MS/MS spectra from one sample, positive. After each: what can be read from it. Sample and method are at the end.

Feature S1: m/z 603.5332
strong (>30%): 603.534 [C39H71O4+ precursor] 135.117 [C10H15+] 121.101 [C9H13+] 109.101 [C8H13+] 97.101 [C7H13+] 95.086 [C7H11+]
medium (5-30%): 341.304 [C21H41O3+] 265.252 [C18H33O+] 247.242 [C18H31+] 165.164 [C12H21+] 163.148 [C12H19+] 151.148 [C11H19+] 149.132 [C11H17+] 137.132 [C10H17+] 123.117 [C9H15+] 111.117 [C8H15+] 107.086 [C8H11+] 93.070 [C7H9+]
Annotation: Ion C39H71O4+, likely [M+H-H2O]+ of C39H72O5; structure open. Elutes at 3224 s.

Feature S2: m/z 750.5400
strong (>30%): 184.073 [C5H15NO4P+]
medium (5-30%): 626.519 390.277 387.289 [C25H39O3+] 361.273 [C23H37O3+] 292.300 [C20H38N+] 203.179 [C15H23+] 186.077 185.077 146.982 121.101 [C9H13+] 119.086 [C9H11+] 95.086 [C7H11+] 93.070 [C7H9+]
weak (<5%): 604.537 107.085 [C8H11+] 105.070 [C8H9+] 91.054 [C7H7+]
Annotation: The ion is C43H77NO7P+. Elutes at 3389 s.

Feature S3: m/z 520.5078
strong (>30%): 502.572 264.267 [C18H34N+]
medium (5-30%): 282.287 264.868
weak (<5%): 503.459 256.268
Annotation: [M+H-H2O]+ of Cer 18:1;O2/16:0, C34H67NO3 (rule-based lipid annotation). Elutes at 3215 s.

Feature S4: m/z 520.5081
strong (>30%): 264.269 [C18H34N+]
medium (5-30%): 282.279 [C18H36NO+] 252.268 [C17H34N+]
weak (<5%): 256.263
Annotation: Fragments are those of a ceramide. Mass fits Cer 18:1;O2/16:0, C34H67NO3, as [M+H-H2O]+. Elutes at 3040 s.

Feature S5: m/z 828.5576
strong (>30%): 184.073 [C5H15NO4P+]
medium (5-30%): 768.483 709.412 574.281 547.474 [C35H63O4+] 490.189 476.311 472.178
weak (<5%): 684.530 547.692 502.332 489.336 331.210 206.226 198.804 133.891 106.911 102.141
Annotation: PC 40:9, C48H78NO8P, [M+H]+; phosphatidylcholine by its class-specific fragments. Elutes at 2993 s.

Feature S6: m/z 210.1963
strong (>30%): 153.138 [C9H17N2+] 138.128 [C9H16N+]
medium (5-30%): 210.195 [C12H24N3+ precursor] 193.170 [C12H21N2+] 148.112 113.107 [C6H13N2+] 98.096 [C6H12N+] 96.081 [C6H10N+]
weak (<5%): 192.138 178.122 168.138 164.107 151.123 150.128 150.091 149.120
Annotation: Ion C12H24N3+, likely [M+H]+ of C12H23N3; structure open. Elutes at 3068 s.

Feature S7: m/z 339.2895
strong (>30%): 339.290 [C21H39O3+ precursor] 121.101 [C9H13+] 109.101 [C8H13+] 97.101 [C7H13+] 95.086 [C7H11+]
medium (5-30%): 265.253 [C18H33O+] 247.242 [C18H31+] 163.148 [C12H19+] 149.133 [C11H17+] 139.112 [C9H15O+] 135.117 [C10H15+] 125.096 [C8H13O+] 123.117 [C9H15+] 111.117 [C8H15+] 111.081 [C7H11O+] 107.086 [C8H11+] 97.065 [C6H9O+] 93.070 [C7H9+]
Annotation: The ion is C21H39O3+. Elutes at 2973 s.

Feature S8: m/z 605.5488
strong (>30%): 605.549 [C39H73O4+ precursor] 109.101 [C8H13+] 95.086 [C7H11+]
medium (5-30%): 267.268 [C18H35O+] 265.252 [C18H33O+] 247.242 [C18H31+] 149.132 [C11H17+] 137.132 [C10H17+] 135.117 [C10H15+] 123.117 [C9H15+] 121.101 [C9H13+] 111.117 [C8H15+] 97.101 [C7H13+]
weak (<5%): 165.163 [C12H21+] 163.148 [C12H19+] 151.148 [C11H19+] 107.086 [C8H11+] 93.070 [C7H9+]
Annotation: Ion C39H73O4+, likely [M+H-H2O]+ of C39H74O5; structure open. Class: Glycerolipids. Elutes at 3231 s.

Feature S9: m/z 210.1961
strong (>30%): 153.139 [C9H17N2+] 138.128 [C9H16N+]
medium (5-30%): 210.194 [C12H24N3+ precursor] 193.170 [C12H21N2+] 148.112 113.107 [C6H13N2+] 98.096 [C6H12N+] 96.081 [C6H10N+]
weak (<5%): 192.138 168.138 164.107 152.107 150.127 150.091 149.120 136.112
Annotation: Ion C12H24N3+, likely [M+H]+ of C12H23N3; structure open. Elutes at 3141 s.

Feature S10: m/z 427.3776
strong (>30%): 203.127 [C10H19O4+] 185.117 [C10H17O3+] 139.112 [C9H15O+]
medium (5-30%): 121.101 [C9H13+]
weak (<5%): 409.421 167.107 157.122 [C9H17O2+] 149.096 [C10H13O+] 111.117 97.101
Annotation: Ion C26H51O4+, likely [M+H]+ of C26H50O4; structure open. Class: Fatty Acyls. Elutes at 2954 s.
Candidates for C26H50O4 [M+H]+, with the chance of each: bis (2ethylhexyl) sebacate, CCCCC(CC)COC(=O)CCCCCCCCC(=O)OCC(CC)CCCC (0.22); Dioctyl sebacate, CCCCCCCCOC(=O)CCCCCCCCC(=O)OCCCCCCCC (0.09); none of these (0.69)

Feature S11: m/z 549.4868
strong (>30%): 121.101 [C9H13+] 109.101 [C8H13+] 97.101 [C7H13+] 95.086 [C7H11+]
medium (5-30%): 549.489 [C35H65O4+ precursor] 149.132 [C11H17+] 137.132 [C10H17+] 135.117 [C10H15+] 123.117 [C9H15+] 111.117 [C8H15+] 107.086 [C8H11+] 93.070 [C7H9+]
weak (<5%): 265.255 [C18H33O+] 237.222 211.206 163.148 [C12H19+] 151.148 [C11H19+] 111.081
Annotation: Ion C35H65O4+, likely [M+H-H2O]+ of C35H66O5; structure open. Elutes at 3221 s.

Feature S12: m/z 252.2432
strong (>30%): 153.138 [C9H17N2+] 140.143 [C9H18N+]
medium (5-30%): 252.244 [C15H30N3+ precursor] 195.185 [C12H23N2+] 180.174 [C12H22N+] 155.154 [C9H19N2+] 138.128 [C9H16N+] 98.096 [C6H12N+]
weak (<5%): 113.107 96.081
Annotation: Ion C15H30N3+, likely [M+H]+ of C15H29N3; structure open. Elutes at 2838 s.

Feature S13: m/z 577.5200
strong (>30%): 577.518 [C37H69O4+ precursor] 109.101 [C8H13+] 95.086 [C7H11+]
medium (5-30%): 265.252 [C18H33O+] 247.242 [C18H31+] 239.237 [C16H31O+] 151.148 [C11H19+] 149.132 [C11H17+] 137.132 [C10H17+] 135.117 [C10H15+] 123.117 [C9H15+] 121.101 [C9H13+] 111.117 [C8H15+] 97.101 [C7H13+]
weak (<5%): 165.164 [C12H21+] 163.148 [C12H19+] 107.086 [C8H11+] 93.070 [C7H9+]
Annotation: The ion is C37H69O4+. Elutes at 3015 s.

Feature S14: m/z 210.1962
strong (>30%): 153.138 [C9H17N2+] 138.128 [C9H16N+]
medium (5-30%): 210.195 [C12H24N3+ precursor] 193.169 [C12H21N2+] 148.112 113.107 [C6H13N2+] 98.096 [C6H12N+]
weak (<5%): 192.138 168.139 164.107 153.110 151.123 150.128 [C10H16N+] 150.091 149.120 136.112 96.081
Annotation: Ion C12H24N3+, likely [M+H]+ of C12H23N3; structure open. Elutes at 3311 s.

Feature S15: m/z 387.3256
strong (>30%): 123.117 [C9H15+] 109.101 [C8H13+] 105.070 [C8H9+] 97.101 [C7H13+] 95.086 [C7H11+]
medium (5-30%): 387.324 [C26H43O2+ precursor] 348.242 267.268 [C18H35O+] 213.240 137.132 [C10H17+] 121.065 [C8H9O+] 111.117 [C8H15+]
weak (<5%): 214.245 212.237 201.127 [C14H17O+] 151.148 [C11H19+] 125.132 103.054 [C8H7+]
Annotation: The ion is C26H43O2+. Elutes at 2791 s.

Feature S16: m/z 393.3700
strong (>30%): 393.365 375.362 [C26H47O+] 183.138 [C11H19O2+] 179.179 [C13H23+] 165.164 [C12H21+] 151.148 [C11H19+] 137.132 [C10H17+] 123.117 [C9H15+] 113.060 [C6H9O2+] 111.117 [C8H15+] 109.101 [C8H13+] 97.101 [C7H13+] 95.086 [C7H11+]
medium (5-30%): 249.221 [C17H29O+] 225.184 [C14H25O2+] 207.174 [C14H23O+] 197.153 [C12H21O2+] 165.127 [C11H17O+]
Annotation: Best ion formula, uncertain: C26H49O2+. Elutes at 2860 s.

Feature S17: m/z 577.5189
strong (>30%): 577.519 [C37H69O4+ precursor] 109.101 [C8H13+] 95.086 [C7H11+]
medium (5-30%): 341.305 [C21H41O3+] 265.252 [C18H33O+] 239.237 [C16H31O+] 237.221 [C16H29O+] 219.211 [C16H27+] 149.132 [C11H17+] 137.132 [C10H17+] 135.117 [C10H15+] 123.117 [C9H15+] 121.101 [C9H13+] 111.117 [C8H15+] 111.081 [C7H11O+] 107.086 [C8H11+] 97.101 [C7H13+] 93.070 [C7H9+]
Annotation: The ion is C37H69O4+. Class: Glycerolipids. Elutes at 3146 s.

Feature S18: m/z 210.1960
strong (>30%): 153.139 [C9H17N2+]
medium (5-30%): 193.169 [C12H21N2+] 138.128 [C9H16N+] 113.107 [C6H13N2+] 98.096 [C6H12N+] 96.081 [C6H10N+]
weak (<5%): 192.138 178.123 168.138 164.107 153.110 151.123 150.128 [C10H16N+] 150.091 149.120 148.112 136.112 100.112
Annotation: Ion C12H24N3+, likely [M+H]+ of C12H23N3; structure open. Elutes at 3217 s.

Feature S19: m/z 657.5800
strong (>30%): 657.581 [C43H77O4+ precursor] 109.101 [C8H13+] 95.086 [C7H11+] 93.070 [C7H9+]
medium (5-30%): 299.273 [C22H35+] 267.270 266.284 205.195 [C15H25+] 149.132 [C11H17+] 137.132 [C10H17+] 135.117 [C10H15+] 123.117 [C9H15+] 121.101 [C9H13+] 111.117 [C8H15+] 107.086 [C8H11+] 105.070 [C8H9+] 97.101 [C7H13+] 91.054 [C7H7+]
Annotation: Ion C43H77O4+, likely [M+H-H2O]+ of C43H78O5; structure open. Elutes at 3365 s.

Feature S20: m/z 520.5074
strong (>30%): 265.272 264.269 [C18H34N+]
medium (5-30%): 283.283 282.279 [C18H36NO+] 253.272 252.269 [C17H34N+]
weak (<5%): 503.502 257.267 256.263
Annotation: ceramide; Cer 18:1;O2/16:0; C34H67NO3; [M+H-H2O]+. Elutes at 3406 s.

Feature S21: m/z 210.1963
strong (>30%): 153.138 [C9H17N2+] 138.128 [C9H16N+]
medium (5-30%): 210.195 [C12H24N3+ precursor] 193.169 [C12H21N2+] 148.112 113.107 [C6H13N2+] 98.096 [C6H12N+]
weak (<5%): 192.138 168.138 164.107 153.109 151.123 150.128 150.091 149.120 136.112 96.081 [C6H10N+]
Annotation: Ion C12H24N3+, likely [M+H]+ of C12H23N3; structure open. Elutes at 2936 s.

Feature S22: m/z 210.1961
strong (>30%): 153.138 [C9H17N2+] 138.128 [C9H16N+]
medium (5-30%): 210.196 [C12H24N3+ precursor] 193.169 [C12H21N2+] 148.112 113.107 [C6H13N2+] 98.096 [C6H12N+]
weak (<5%): 192.137 178.122 168.138 164.107 151.122 150.128 [C10H16N+] 150.091 149.120 96.081
Annotation: Ion C12H24N3+, likely [M+H]+ of C12H23N3; structure open. Elutes at 2807 s.

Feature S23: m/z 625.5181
strong (>30%): 625.512 [C41H69O4+ precursor] 339.289 337.273 135.117 [C10H15+] 133.101 [C10H13+] 121.101 [C9H13+] 119.086 [C9H11+] 109.101 [C8H13+] 107.085 [C8H11+] 95.086 [C7H11+] 93.070 [C7H9+] 91.054 [C7H7+]
medium (5-30%): 513.265 149.132 [C11H17+] 131.085 [C10H11+] 123.117 [C9H15+] 105.070 [C8H9+] 97.101 [C7H13+]
Annotation: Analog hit: DG 36:6 | [M+H-H2O]+ | delta +30.0470 | +C2H6. That gives C41H69O4+. The formula is firmer than the structure. Elutes at 2889 s.

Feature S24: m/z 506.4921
strong (>30%): 264.269 [C18H34N+] 250.253 [C17H32N+]
medium (5-30%): 282.279 [C18H36NO+] 268.263 [C17H34NO+] 252.268 [C17H34N+] 238.253 [C16H32N+]
weak (<5%): 506.492 [C33H64NO2+ precursor] 488.483 256.263
Annotation: ceramide; Cer 33:1;O2; C33H65NO3; [M+H-H2O]+. Elutes at 3323 s.

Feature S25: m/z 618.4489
strong (>30%): 339.289 [C21H39O3+] 311.258 [C19H35O3+]
medium (5-30%): 308.198 [C14H31NO4P+] 280.167 [C12H27NO4P+] 182.190 [C12H24N+]
weak (<5%): 265.253 210.221 135.117 123.117 121.101 109.101 97.101 95.086
Annotation: Lipid PE O-28:2 (C33H64NO7P, [M+H]+); chains and positions are not fixed. Elutes at 2822 s.

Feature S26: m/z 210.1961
strong (>30%): 153.138 [C9H17N2+]
medium (5-30%): 193.170 [C12H21N2+] 164.107 138.128 [C9H16N+] 113.107 [C6H13N2+] 98.096 [C6H12N+] 96.081 [C6H10N+]
weak (<5%): 192.138 178.122 168.138 151.122 150.128 150.091 149.120 148.112 136.112
Annotation: Ion C12H24N3+, likely [M+H]+ of C12H23N3; structure open. Elutes at 3003 s.

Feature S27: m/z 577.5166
strong (>30%): 577.518 [C37H69O4+ precursor] 109.101 [C8H13+] 97.101 [C7H13+] 95.086 [C7H11+]
medium (5-30%): 265.252 [C18H33O+] 247.242 [C18H31+] 239.237 [C16H31O+] 165.164 [C12H21+] 163.148 [C12H19+] 151.148 [C11H19+] 149.132 [C11H17+] 137.132 [C10H17+] 135.117 [C10H15+] 123.117 [C9H15+] 121.101 [C9H13+] 111.117 [C8H15+] 107.086 [C8H11+] 93.070 [C7H9+]
Annotation: The ion is C37H69O4+. Elutes at 3401 s.

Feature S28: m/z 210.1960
strong (>30%): 153.138 [C9H17N2+] 138.128 [C9H16N+]
medium (5-30%): 210.195 [C12H24N3+ precursor] 193.169 [C12H21N2+] 113.107 [C6H13N2+] 98.096 [C6H12N+]
weak (<5%): 192.137 168.138 164.107 153.109 151.123 150.128 150.091 149.120 148.112 136.112 96.081 [C6H10N+]
Annotation: Ion C12H24N3+, likely [M+H]+ of C12H23N3; structure open. Elutes at 2869 s.

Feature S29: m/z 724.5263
strong (>30%): 361.273 [C23H37O3+]
medium (5-30%): 364.261 266.284 [C18H36N+] 121.101 [C9H13+] 95.086 [C7H11+] 93.070 [C7H9+]
weak (<5%): 147.117 135.117 133.101 131.085 119.086 [C9H11+] 109.101 107.086 [C8H11+] 105.070
Annotation: The ion is C41H75NO7P+. Elutes at 3403 s.

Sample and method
Organism or sample type: Homo sapiens
Acquired on: LTQ Orbitrap Velos
Study design: Primary human airway epithelial cells were infected with icMERS-CoV or mock-infected and collected over a time course (0 to 48 h) for lipidomics. The design allows comparison of infected versus mock cells at matched time points.
Sample metadata: method: lipidomics, positive mode, LTQ Orbitrap Velos, HSS T3 column; extract: MPLEx chloroform/methanol, organic phase; time: 36 h; material: primary human airway epithelial cells; treatment: mock infection
Title: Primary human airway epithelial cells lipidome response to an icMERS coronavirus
